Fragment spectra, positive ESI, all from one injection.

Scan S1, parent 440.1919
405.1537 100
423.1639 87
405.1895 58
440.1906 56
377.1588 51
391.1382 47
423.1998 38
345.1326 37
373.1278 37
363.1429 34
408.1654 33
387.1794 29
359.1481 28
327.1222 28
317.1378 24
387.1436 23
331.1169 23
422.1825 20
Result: Composition C21H30NO9+; not identified further. Confidence 1.00. tR 375 s.

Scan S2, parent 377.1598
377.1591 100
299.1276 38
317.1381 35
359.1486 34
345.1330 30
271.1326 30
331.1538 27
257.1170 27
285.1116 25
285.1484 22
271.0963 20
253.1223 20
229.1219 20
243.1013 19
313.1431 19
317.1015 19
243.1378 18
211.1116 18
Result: Composition C20H25O7+; not identified further. Confidence 1.00. tR 375 s.

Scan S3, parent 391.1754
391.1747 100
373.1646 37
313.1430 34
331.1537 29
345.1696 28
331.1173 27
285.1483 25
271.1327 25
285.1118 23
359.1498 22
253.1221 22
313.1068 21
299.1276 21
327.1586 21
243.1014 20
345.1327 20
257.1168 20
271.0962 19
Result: Composition C21H27O7+; not identified further. Confidence 0.95. tR 375 s.

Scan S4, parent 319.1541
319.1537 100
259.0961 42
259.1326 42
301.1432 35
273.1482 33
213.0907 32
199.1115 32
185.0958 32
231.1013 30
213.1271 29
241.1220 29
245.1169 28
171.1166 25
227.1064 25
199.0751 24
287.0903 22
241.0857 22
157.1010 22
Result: Composition C18H23O5+; not identified further. Confidence 1.00. tR 376 s.

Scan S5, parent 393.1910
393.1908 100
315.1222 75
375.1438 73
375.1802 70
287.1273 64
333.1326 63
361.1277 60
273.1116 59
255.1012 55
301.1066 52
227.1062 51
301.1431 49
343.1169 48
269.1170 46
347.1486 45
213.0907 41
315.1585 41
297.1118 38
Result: Composition C21H29O7+; not identified further. Confidence 0.98. tR 378 s.

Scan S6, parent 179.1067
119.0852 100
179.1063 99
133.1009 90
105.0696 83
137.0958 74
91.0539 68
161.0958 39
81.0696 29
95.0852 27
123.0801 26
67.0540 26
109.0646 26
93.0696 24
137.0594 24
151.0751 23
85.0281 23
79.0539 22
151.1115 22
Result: Composition C11H15O2+; not identified further. Confidence 1.00. tR 379 s.

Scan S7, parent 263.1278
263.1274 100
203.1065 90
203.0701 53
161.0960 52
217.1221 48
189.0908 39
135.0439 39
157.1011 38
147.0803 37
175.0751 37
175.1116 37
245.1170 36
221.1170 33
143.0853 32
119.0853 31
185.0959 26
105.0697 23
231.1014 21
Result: Composition C15H19O4+; not identified further. Confidence 1.00. tR 379 s.

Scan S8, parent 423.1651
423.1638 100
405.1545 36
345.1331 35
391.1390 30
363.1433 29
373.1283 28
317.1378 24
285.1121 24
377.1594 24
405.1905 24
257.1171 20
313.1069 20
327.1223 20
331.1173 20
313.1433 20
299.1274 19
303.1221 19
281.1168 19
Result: Likely formula C21H26O9 ([M+H]+, ion C21H27O9+). Confidence 0.78. tR 380 s.

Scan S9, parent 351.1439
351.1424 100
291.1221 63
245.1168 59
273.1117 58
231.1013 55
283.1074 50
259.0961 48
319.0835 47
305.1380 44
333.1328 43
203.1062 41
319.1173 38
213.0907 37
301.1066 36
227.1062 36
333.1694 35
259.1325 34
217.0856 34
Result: Composition C18H23O7+; not identified further. Confidence 1.00. tR 380 s.

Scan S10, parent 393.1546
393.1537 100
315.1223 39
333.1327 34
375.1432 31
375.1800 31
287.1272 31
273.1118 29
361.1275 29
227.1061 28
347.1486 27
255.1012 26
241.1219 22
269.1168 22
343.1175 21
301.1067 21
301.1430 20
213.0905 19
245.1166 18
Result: Composition C20H25O8+; not identified further. Confidence 1.00. tR 380 s.

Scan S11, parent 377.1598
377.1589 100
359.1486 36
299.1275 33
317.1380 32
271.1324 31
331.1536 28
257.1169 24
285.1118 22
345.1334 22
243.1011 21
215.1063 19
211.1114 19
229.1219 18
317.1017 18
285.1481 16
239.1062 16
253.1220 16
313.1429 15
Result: Composition C20H25O7+; not identified further. Confidence 1.00. tR 381 s.

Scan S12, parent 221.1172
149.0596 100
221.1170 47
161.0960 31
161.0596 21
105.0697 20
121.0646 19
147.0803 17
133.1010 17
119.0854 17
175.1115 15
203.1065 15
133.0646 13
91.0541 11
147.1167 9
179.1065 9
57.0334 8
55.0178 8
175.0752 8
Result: Composition C13H17O3+; not identified further. Confidence 1.00. tR 381 s.

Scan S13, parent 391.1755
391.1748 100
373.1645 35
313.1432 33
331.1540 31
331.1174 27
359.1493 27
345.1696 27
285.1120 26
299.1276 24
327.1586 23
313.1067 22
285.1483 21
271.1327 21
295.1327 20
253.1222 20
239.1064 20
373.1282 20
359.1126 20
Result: Likely formula C21H26O7 ([M+H]+, ion C21H27O7+). Confidence 0.86. tR 382 s.

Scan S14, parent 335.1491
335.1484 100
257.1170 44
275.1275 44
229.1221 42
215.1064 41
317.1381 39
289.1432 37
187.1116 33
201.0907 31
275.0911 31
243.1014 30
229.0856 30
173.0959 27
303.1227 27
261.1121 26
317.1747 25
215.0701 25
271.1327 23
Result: Composition C18H23O6+; not identified further. Confidence 1.00. tR 384 s.

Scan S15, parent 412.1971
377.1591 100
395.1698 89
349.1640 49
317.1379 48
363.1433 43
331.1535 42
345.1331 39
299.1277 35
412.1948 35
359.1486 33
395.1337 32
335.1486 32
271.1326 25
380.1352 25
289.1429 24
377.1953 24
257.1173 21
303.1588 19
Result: Likely formula C20H26O8 ([M+NH4]+, ion C20H30NO8+). Confidence 0.95. tR 385 s.

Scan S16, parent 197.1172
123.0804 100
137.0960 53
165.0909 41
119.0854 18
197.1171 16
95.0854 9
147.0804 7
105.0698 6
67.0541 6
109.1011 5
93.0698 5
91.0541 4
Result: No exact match. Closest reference: Methyl jasmonate, CCC=CCC1C(=O)CCC1CC(=O)OC ([M+H]+ 225.1485), shifted by -28.0313 (-C2H4). So [M+H]+ of C11H16O3. Treat the relationship as a lead only. tR 385 s.

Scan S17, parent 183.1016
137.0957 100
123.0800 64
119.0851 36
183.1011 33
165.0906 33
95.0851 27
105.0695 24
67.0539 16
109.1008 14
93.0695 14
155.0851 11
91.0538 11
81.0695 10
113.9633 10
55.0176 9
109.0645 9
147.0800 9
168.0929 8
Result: Composition C10H15O3+; not identified further. Confidence 1.00. tR 386 s.

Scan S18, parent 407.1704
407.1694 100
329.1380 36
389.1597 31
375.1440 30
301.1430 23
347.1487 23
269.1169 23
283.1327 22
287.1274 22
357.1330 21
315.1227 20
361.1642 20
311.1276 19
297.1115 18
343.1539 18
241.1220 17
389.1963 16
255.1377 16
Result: Likely formula C21H26O8 ([M+H]+, ion C21H27O8+). Confidence 0.83. tR 387 s.
Chance of each structure for C21H26O8 [M+H]+: 0.30 Ailantinol A, COC(=O)C(C)C1CC(=O)OC2CC3C(C)=CC(=O)C(O)C3(C)C3C(=O)OCC213; 0.05 COC(=O)CC1C(C)C(=O)OC2CC3C(C)=CC(=O)C(O)C3(C)C3C(=O)OCC213; 0.65 not listed

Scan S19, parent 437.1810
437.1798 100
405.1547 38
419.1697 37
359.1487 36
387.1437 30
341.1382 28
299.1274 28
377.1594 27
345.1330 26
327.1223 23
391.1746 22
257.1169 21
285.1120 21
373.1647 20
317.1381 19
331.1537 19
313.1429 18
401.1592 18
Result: Likely formula C22H28O9 ([M+H]+, ion C22H29O9+). Confidence 0.89. tR 387 s.

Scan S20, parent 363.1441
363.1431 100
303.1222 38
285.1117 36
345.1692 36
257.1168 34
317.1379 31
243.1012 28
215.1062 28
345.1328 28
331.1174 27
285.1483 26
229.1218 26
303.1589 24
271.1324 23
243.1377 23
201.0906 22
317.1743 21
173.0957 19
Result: Likely formula C19H22O7 ([M+H]+, ion C19H23O7+). Confidence 0.91. tR 387 s.

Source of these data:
Acquired on: Orbitrap Fusion Lumos
Method: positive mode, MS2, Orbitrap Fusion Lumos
Material: marine dissolved organic matter
Title: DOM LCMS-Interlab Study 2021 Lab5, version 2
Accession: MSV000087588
